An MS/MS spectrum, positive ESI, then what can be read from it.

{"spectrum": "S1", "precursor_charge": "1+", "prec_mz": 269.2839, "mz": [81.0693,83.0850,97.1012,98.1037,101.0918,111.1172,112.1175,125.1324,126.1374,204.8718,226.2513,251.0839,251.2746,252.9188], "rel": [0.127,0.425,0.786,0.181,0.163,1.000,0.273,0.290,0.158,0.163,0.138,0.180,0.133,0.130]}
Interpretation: C18H37O+; most likely C18H36O as [M+H]+. No structure assigned. Confidence 0.91. Elutes at 6.7 min.
Assigned peaks: m/z 81.0693 C6H9+; m/z 83.0850 C6H11+; m/z 97.1012 C7H13+; m/z 111.1172 C8H15+; m/z 125.1324 C9H17+; m/z 251.2746 C18H35+ (H2O lost)

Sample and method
Acquired on: maXis
Study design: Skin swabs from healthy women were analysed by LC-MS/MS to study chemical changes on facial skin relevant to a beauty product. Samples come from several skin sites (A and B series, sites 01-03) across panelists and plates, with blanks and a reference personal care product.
Method: C18 reverse phase, ESI positive, maXis
Run type: standard
Extract: ethanol-water 1:1
Dataset: Shiseido skin samples
Keywords: skin, beauty products
Repository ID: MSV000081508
